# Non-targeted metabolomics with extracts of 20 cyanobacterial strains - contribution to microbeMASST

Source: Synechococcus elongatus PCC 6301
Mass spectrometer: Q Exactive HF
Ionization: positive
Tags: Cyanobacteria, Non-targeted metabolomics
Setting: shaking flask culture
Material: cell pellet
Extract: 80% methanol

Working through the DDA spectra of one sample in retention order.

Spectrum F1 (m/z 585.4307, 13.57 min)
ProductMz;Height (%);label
81.0704;37;
93.0704;73;C7H9+
95.0860;45;C7H11+
105.0703;48;C8H9+
107.0859;65;C8H11+
109.1014;37;C8H13+
119.0859;100;C9H11+
121.1015;55;C9H13+
131.0855;30;C10H11+
133.1015;66;C10H13+
135.1170;37;C10H15+
145.1012;86;C11H13+
147.1170;30;C11H15+
157.1014;47;C12H13+
159.1170;56;C12H15+
171.1168;33;C13H15+
173.1322;34;C13H17+
175.1484;41;C13H19+
Assignment: C40H56O3, [M+H]+: Antheraxanthin or an isomer (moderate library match). CC(C=CC=C(C)C=CC1=C(C)CC(O)CC1(C)C)=CC=CC=C(C)C=CC=C(C)C=CC12OC1(C)CC(O)CC2(C)C. Belongs to Prenol lipids.

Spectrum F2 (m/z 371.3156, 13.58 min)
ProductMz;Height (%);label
55.0549;10;C4H7+
57.0706;29;C4H9+
59.0498;3;
71.0862;36;C5H11+
73.0475;10;
83.0498;11;C5H7O+
91.0579;19;
101.0602;73;C5H9O2+
111.0444;64;C6H7O2+
129.0548;100;C6H9O3+
147.0653;55;C6H11O4+
285.0094;10;
355.0707;2;
Assignment: Putatively Di(2-ethylhexyl) adipate (C22H42O4, [M+H]+): CCCCC(CC)COC(=O)CCCCC(=O)OCC(CC)CCCC. (Fatty Acyls)

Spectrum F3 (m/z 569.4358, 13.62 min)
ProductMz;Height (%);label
69.0706;25;
81.0704;46;
93.0704;55;C7H9+
95.0860;61;C7H11+
105.0703;39;C8H9+
107.0859;62;C8H11+
109.1016;44;C8H13+
119.0858;100;C9H11+
121.1014;52;C9H13+
131.0858;26;C10H11+
133.1013;69;C10H13+
135.1172;37;C10H15+
145.1013;74;C11H13+
157.1013;40;C12H13+
159.1171;48;C12H15+
171.1171;28;C13H15+
173.1325;31;C13H17+
175.1482;28;C13H19+
Assignment: Tentative: Zeaxanthin (C40H56O2, [M+H]+), CC(C=CC=C(C)C=CC1=C(C)CC(O)CC1(C)C)=CC=CC=C(C)C=CC=C(C)C=CC1=C(C)CC(O)CC1(C)C, or a close isomer. (Prenol lipids)

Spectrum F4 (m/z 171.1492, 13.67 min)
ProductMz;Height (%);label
55.0550;9;C4H7+
72.0450;85;C3H6NO+
83.0861;24;C6H11+
89.0715;100;C3H9N2O+
143.0854;3;
156.0932;5;
171.1493;86;C9H19N2O+ precursor
Assignment: C9H19N2O+; most likely C9H18N2O as [M+H]+. No structure assigned. (p = 0.90).
Chance of each structure for C9H18N2O [M+H]+: 3-Cyclohexyl-1,1-dimethylurea, CN(C)C(=O)NC1CCCCC1, p=28% | other, p=72%

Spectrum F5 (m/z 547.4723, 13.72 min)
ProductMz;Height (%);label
55.0549;18;C4H7+
57.0706;59;C4H9+
67.0549;70;C5H7+
69.0705;37;C5H9+
71.0861;44;C5H11+
79.0548;16;C6H7+
81.0704;90;C6H9+
83.0861;36;C6H11+
85.1017;29;C6H13+
93.0704;21;C7H9+
95.0860;100;C7H11+
97.1016;16;C7H13+
109.1015;49;C8H13+
121.1015;18;C9H13+
123.1171;21;C9H15+
135.1170;17;C10H15+
313.2740;13;C19H37O3+
547.4725;23;C35H63O4+ precursor
Assignment: C35H63O4+; most likely C35H64O5 as [M+H-H2O]+. No structure assigned. Class: Glycerolipids. (p = 0.93)

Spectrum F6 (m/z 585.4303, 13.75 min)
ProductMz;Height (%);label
81.0703;37;
93.0704;74;C7H9+
95.0859;42;C7H11+
105.0702;50;C8H9+
107.0860;64;C8H11+
109.1015;33;C8H13+
119.0857;100;C9H11+
121.1014;65;C9H13+
131.0853;28;C10H11+
133.1013;69;C10H13+
135.1169;42;C10H15+
145.1012;90;C11H13+
147.1168;27;C11H15+
157.1010;47;C12H13+
159.1168;56;C12H15+
171.1165;34;C13H15+
175.1482;33;C13H19+
185.1323;27;C14H17+
Assignment: C40H56O3, [M+H]+: Antheraxanthin or an isomer (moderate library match). C(=CC(C)=CC=CC=C(C)C=CC=C(C)C=CC12OC1(C)CC(O)CC2(C)C)C=C(C)C=CC1=C(C)CC(O)CC1(C)C. Belongs to Prenol lipids.

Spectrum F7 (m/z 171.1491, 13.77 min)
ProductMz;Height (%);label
55.0550;11;C4H7+
72.0450;90;C3H6NO+
83.0861;28;C6H11+
89.0714;100;C3H9N2O+
171.1493;90;C9H19N2O+ precursor
Assignment: C9H19N2O+; most likely C9H18N2O as [M+H]+. No structure assigned. (p = 0.90).
Chance of each structure for C9H18N2O [M+H]+: 3-Cyclohexyl-1,1-dimethylurea, CN(C)C(=O)NC1CCCCC1, p=28% | other, p=72%

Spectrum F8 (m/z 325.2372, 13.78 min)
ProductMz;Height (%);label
57.0343;49;C3H5O+
57.0706;38;C4H9+
67.0548;56;C5H7+
69.0706;34;C5H9+
79.0546;19;C6H7+
81.0704;84;C6H9+
83.0859;20;C6H11+
85.1017;74;C6H13+
93.0704;23;C7H9+
95.0859;61;C7H11+
97.0651;23;C6H9O+
109.1014;34;C8H13+
113.0965;60;C7H13O+
121.1013;29;C9H13+
123.1171;30;C9H15+
141.1275;100;C9H17O+
155.1068;95;C9H15O2+
223.2059;40;C15H27O+
Assignment: The ion is C19H33O4+. (p = 0.99)

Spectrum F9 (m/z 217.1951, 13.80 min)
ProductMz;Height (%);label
67.0548;16;C5H7+
79.0547;12;C6H7+
81.0704;19;C6H9+
91.0546;21;C7H7+
93.0704;19;C7H9+
95.0859;20;C7H11+
105.0701;13;C8H9+
107.0859;15;C8H11+
109.1015;12;C8H13+
119.0857;30;C9H11+
121.1013;24;C9H13+
123.1170;9;C9H15+
133.1015;44;C10H13+
135.1170;23;C10H15+
147.1170;28;C11H15+
161.1326;30;C12H17+
175.1481;11;C13H19+
217.1951;100;C16H25+ precursor
Assignment: The ion is C16H25+. (p = 1.00)

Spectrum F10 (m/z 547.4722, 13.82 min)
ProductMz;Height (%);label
55.0549;17;C4H7+
57.0706;60;C4H9+
67.0549;68;C5H7+
69.0705;30;C5H9+
71.0861;47;C5H11+
79.0548;16;C6H7+
81.0704;92;C6H9+
83.0860;30;C6H11+
85.1017;31;C6H13+
91.0547;12;C7H7+
93.0703;19;C7H9+
95.0860;100;C7H11+
97.1016;15;C7H13+
109.1015;47;C8H13+
121.1013;12;C9H13+
123.1170;19;C9H15+
313.2736;12;
547.4715;22;C35H63O4+ precursor
Assignment: C35H63O4+; most likely C35H64O5 as [M+H-H2O]+. No structure assigned. Class: Glycerolipids. (p = 0.92)

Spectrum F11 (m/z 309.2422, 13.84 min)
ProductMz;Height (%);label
55.0549;31;C4H7+
57.0342;31;C3H5O+
67.0549;75;C5H7+
69.0705;52;C5H9+
79.0548;19;C6H7+
81.0704;100;C6H9+
83.0861;30;C6H11+
91.0547;16;C7H7+
93.0704;25;C7H9+
95.0860;96;C7H11+
97.1015;13;C7H13+
107.0859;14;C8H11+
109.1015;42;C8H13+
119.0858;14;C9H11+
121.1013;14;C9H13+
123.1170;16;C9H15+
133.1013;15;C10H13+
309.2423;42;C19H33O3+ precursor
Assignment: The ion is C19H33O3+. (p = 1.00)

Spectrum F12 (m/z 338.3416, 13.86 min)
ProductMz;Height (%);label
55.0549;33;C4H7+
57.0706;73;C4H9+
69.0705;97;C5H9+
71.0862;49;C5H11+
81.0705;46;C6H9+
83.0861;100;C6H11+
85.1017;23;C6H13+
95.0861;51;C7H11+
97.1017;73;C7H13+
100.0761;27;C5H10NO+
107.0859;28;C8H11+
109.1016;33;C8H13+
111.1171;39;C8H15+
114.0918;28;C6H12NO+
121.1012;27;C9H13+
135.1172;32;C10H15+
149.1326;23;C11H17+
338.3416;43;C22H44NO+ precursor
Assignment: [M+H]+ of FA 22:1 amide, C22H43NO; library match, given at the level the spectrum supports. Class: fatty acid amide.

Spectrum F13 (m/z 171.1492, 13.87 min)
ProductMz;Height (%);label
55.0549;10;C4H7+
72.0450;91;C3H6NO+
83.0862;27;C6H11+
89.0715;100;C3H9N2O+
171.1493;87;C9H19N2O+ precursor
Assignment: C9H19N2O+; most likely C9H18N2O as [M+H]+. No structure assigned. (p = 0.90).
Chance of each structure for C9H18N2O [M+H]+: 3-Cyclohexyl-1,1-dimethylurea, CN(C)C(=O)NC1CCCCC1, p=28% | other, p=72%

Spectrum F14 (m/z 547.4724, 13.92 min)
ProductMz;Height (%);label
55.0550;29;C4H7+
57.0706;60;C4H9+
67.0549;81;C5H7+
69.0705;51;C5H9+
71.0862;50;C5H11+
79.0549;22;C6H7+
81.0705;94;C6H9+
83.0861;51;C6H11+
85.1019;24;C6H13+
93.0703;24;C7H9+
95.0860;100;C7H11+
97.1018;23;C7H13+
107.0859;18;C8H11+
109.1015;44;C8H13+
121.1012;25;C9H13+
123.1168;19;C9H15+
135.1168;19;C10H15+
547.4716;24;C35H63O4+ precursor
Assignment: C35H63O4+; most likely C35H64O5 as [M+H-H2O]+. No structure assigned. Class: Glycerolipids. (p = 0.94)

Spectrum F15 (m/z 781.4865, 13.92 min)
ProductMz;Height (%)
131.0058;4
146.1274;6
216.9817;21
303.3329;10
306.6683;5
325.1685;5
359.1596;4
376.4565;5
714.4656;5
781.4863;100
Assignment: Unknown.

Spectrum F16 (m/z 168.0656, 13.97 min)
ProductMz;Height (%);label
69.0705;100;C5H9+
70.0658;15;C4H8N+
95.0497;8;C6H7O+
97.0653;7;C6H9O+
112.0760;23;C6H10NO+
123.0443;4;
140.0707;62;C7H10NO2+
168.0658;11;C8H10NO3+ precursor
Assignment: The ion is C8H10NO3+. (p = 0.99)

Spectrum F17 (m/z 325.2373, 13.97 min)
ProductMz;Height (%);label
55.0185;36;C3H3O+
55.0550;31;C4H7+
57.0342;18;C3H5O+
67.0549;28;C5H7+
69.0704;18;C5H9+
81.0705;38;C6H9+
93.0702;18;C7H9+
95.0859;28;C7H11+
97.1016;24;C7H13+
107.0858;18;C8H11+
109.1016;25;C8H13+
121.1014;22;C9H13+
125.0963;100;C8H13O+
135.1168;20;C10H15+
141.1275;22;C9H17O+
155.1063;19;C9H15O2+
223.2049;15;
251.1993;15;
Assignment: The ion is C19H33O4+. (p = 0.99)

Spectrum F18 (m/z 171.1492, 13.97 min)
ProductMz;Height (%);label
55.0549;10;C4H7+
72.0450;92;C3H6NO+
83.0861;27;C6H11+
89.0715;100;C3H9N2O+
171.1493;86;C9H19N2O+ precursor
Assignment: C9H19N2O+; most likely C9H18N2O as [M+H]+. No structure assigned. (p = 0.91).
Chance of each structure for C9H18N2O [M+H]+: 3-Cyclohexyl-1,1-dimethylurea, CN(C)C(=O)NC1CCCCC1, p=28% | other, p=72%

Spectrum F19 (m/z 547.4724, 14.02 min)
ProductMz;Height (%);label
55.0549;33;C4H7+
57.0705;43;C4H9+
67.0548;71;C5H7+
69.0705;60;C5H9+
71.0863;26;C5H11+
79.0548;20;C6H7+
81.0704;100;C6H9+
83.0860;55;C6H11+
85.1016;22;C6H13+
93.0704;30;C7H9+
95.0860;89;C7H11+
97.1015;23;C7H13+
107.0859;18;C8H11+
109.1016;48;C8H13+
121.1015;35;C9H13+
123.1170;19;C9H15+
135.1167;26;C10H15+
547.4769;26;C35H63O4+ precursor
Assignment: C35H63O4+; most likely C35H64O5 as [M+H-H2O]+. No structure assigned. Class: Glycerolipids. (p = 0.94)

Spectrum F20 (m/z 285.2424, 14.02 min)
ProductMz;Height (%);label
55.0548;8;C4H7+
57.0342;42;C3H5O+
57.0706;100;C4H9+
67.0548;16;C5H7+
69.0705;26;C5H9+
71.0862;78;C5H11+
81.0705;31;C6H9+
83.0860;12;C6H11+
85.1017;46;C6H13+
89.0602;8;
95.0860;43;C7H11+
97.1018;14;C7H13+
103.0756;7;C5H11O2+
109.1016;16;C8H13+
123.1171;8;C9H15+
211.2057;6;C14H27O+
229.2158;12;
285.2428;57;C17H33O3+ precursor
Assignment: The ion is C17H33O3+. Class: Glycerolipids. (p = 1.00)

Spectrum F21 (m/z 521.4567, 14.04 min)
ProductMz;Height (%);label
55.0550;35;C4H7+
57.0705;100;C4H9+
67.0548;62;C5H7+
69.0705;82;C5H9+
71.0861;79;C5H11+
79.0547;14;C6H7+
81.0704;96;C6H9+
83.0860;56;C6H11+
85.1017;47;C6H13+
93.0704;21;C7H9+
95.0859;100;C7H11+
97.1015;45;C7H13+
109.1014;49;C8H13+
111.1165;15;C8H15+
121.1014;34;C9H13+
123.1170;26;C9H15+
135.1168;22;C10H15+
521.4556;40;C33H61O4+ precursor
Assignment: C33H61O4+; most likely C33H62O5 as [M+H-H2O]+. No structure assigned. Class: Glycerolipids. (p = 0.93)

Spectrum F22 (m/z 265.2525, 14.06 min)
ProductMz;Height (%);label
55.0550;36;C4H7+
57.0705;34;C4H9+
67.0549;34;C5H7+
69.0705;100;C5H9+
81.0704;56;C6H9+
83.0862;62;C6H11+
93.0706;26;C7H9+
95.0860;75;C7H11+
97.0650;21;C6H9O+
97.1015;48;C7H13+
107.0858;20;C8H11+
109.1015;38;C8H13+
111.1173;21;C8H15+
121.1015;46;C9H13+
135.1170;43;C10H15+
149.1324;29;C11H17+
247.2431;35;C18H31+
265.2524;50;C18H33O+ precursor
Assignment: The ion is C18H33O+. Class: Fatty Acyls. (p = 1.00)

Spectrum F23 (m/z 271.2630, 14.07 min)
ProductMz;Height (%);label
55.0549;23;C4H7+
57.0706;100;C4H9+
59.0498;9;C3H7O+
69.0705;39;C5H9+
71.0498;9;C4H7O+
71.0861;53;C5H11+
73.0654;11;C4H9O+
81.0704;13;C6H9+
83.0861;31;C6H11+
85.1017;24;C6H13+
89.0602;11;
95.0859;13;C7H11+
97.0652;9;C6H9O+
97.1016;18;C7H13+
103.0757;53;C5H11O2+
117.0912;26;C6H13O2+
131.1070;8;C7H15O2+
271.2630;81;C17H35O2+ precursor
Assignment: C17H35O2+; most likely C17H34O2 as [M+H]+. No structure assigned. Class: Fatty Acyls. (p = 0.99).
Chance of each structure for C17H34O2 [M+H]+: Methyl hexadecanoate, CCCCCCCCCCCCCCCC(=O)OC, p=38% | other, p=62%

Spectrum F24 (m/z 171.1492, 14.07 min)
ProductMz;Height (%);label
55.0549;10;C4H7+
72.0450;87;C3H6NO+
83.0861;23;C6H11+
89.0715;100;C3H9N2O+
171.1492;88;C9H19N2O+ precursor
Assignment: C9H19N2O+; most likely C9H18N2O as [M+H]+. No structure assigned. (p = 0.91).
Chance of each structure for C9H18N2O [M+H]+: 3-Cyclohexyl-1,1-dimethylurea, CN(C)C(=O)NC1CCCCC1, p=28% | other, p=72%

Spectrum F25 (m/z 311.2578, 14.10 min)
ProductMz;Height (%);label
55.0549;53;C4H7+
57.0342;47;C3H5O+
57.0706;32;C4H9+
67.0549;43;C5H7+
69.0705;100;C5H9+
71.0861;20;C5H11+
79.0548;17;C6H7+
81.0704;63;C6H9+
83.0861;77;C6H11+
93.0704;25;C7H9+
95.0860;54;C7H11+
97.1016;43;C7H13+
107.0859;20;C8H11+
109.1015;21;C8H13+
121.1013;36;C9H13+
123.1171;11;C9H15+
135.1169;26;C10H15+
311.2579;57;C19H35O3+ precursor
Assignment: The ion is C19H35O3+. Class: Glycerolipids. (p = 1.00)

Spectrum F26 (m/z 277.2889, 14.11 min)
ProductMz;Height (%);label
55.0549;6;C4H7+
57.0706;16;C4H9+
67.0548;24;C5H7+
69.0705;25;C5H9+
71.0862;8;C5H11+
81.0704;66;C6H9+
83.0860;19;C6H11+
85.1021;2;
95.0860;100;C7H11+
97.1015;12;C7H13+
109.1015;93;C8H13+
111.1169;8;C8H15+
123.1169;33;C9H15+
137.1328;8;C10H17+
151.1483;5;C11H19+
217.7638;7;
235.1680;3;
277.2896;11;C20H37+ precursor
Assignment: The ion is C20H37+. (p = 1.00)

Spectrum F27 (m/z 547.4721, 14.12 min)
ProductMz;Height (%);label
55.0549;51;C4H7+
57.0706;23;C4H9+
67.0549;70;C5H7+
69.0705;95;C5H9+
71.0862;14;C5H11+
79.0548;26;C6H7+
81.0704;100;C6H9+
83.0861;77;C6H11+
93.0704;34;C7H9+
95.0860;85;C7H11+
97.1016;49;C7H13+
107.0859;27;C8H11+
109.1015;36;C8H13+
121.1014;52;C9H13+
123.1171;21;C9H15+
135.1169;40;C10H15+
149.1326;16;C11H17+
547.4719;31;C35H63O4+ precursor
Assignment: The ion is C35H63O4+. Class: Glycerolipids. (p = 0.99)

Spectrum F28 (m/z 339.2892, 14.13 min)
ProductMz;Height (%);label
55.0550;42;C4H7+
57.0341;36;C3H5O+
57.0706;38;C4H9+
67.0548;34;C5H7+
69.0705;100;C5H9+
71.0861;23;C5H11+
79.0547;13;C6H7+
81.0705;51;C6H9+
83.0860;72;C6H11+
85.1014;15;C6H13+
93.0700;17;C7H9+
95.0860;65;C7H11+
97.1017;53;C7H13+
107.0856;17;C8H11+
109.1018;32;C8H13+
121.1012;31;C9H13+
135.1168;25;C10H15+
339.2898;66;C21H39O3+ precursor
Assignment: The ion is C21H39O3+. Class: Glycerolipids. (p = 1.00)

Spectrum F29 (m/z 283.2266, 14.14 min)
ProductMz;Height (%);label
55.0549;42;C4H7+
57.0342;43;C3H5O+
57.0705;22;C4H9+
67.0548;38;C5H7+
69.0705;100;C5H9+
79.0548;20;C6H7+
81.0704;39;C6H9+
83.0861;60;C6H11+
93.0704;23;C7H9+
95.0860;44;C7H11+
97.1016;33;C7H13+
107.0860;23;C8H11+
109.1015;39;C8H13+
121.1015;36;C9H13+
135.1170;29;C10H15+
149.1327;12;C11H17+
268.9778;29;
283.2273;47;C17H31O3+ precursor
Assignment: The ion is C17H31O3+. Class: Glycerolipids. (p = 1.00)
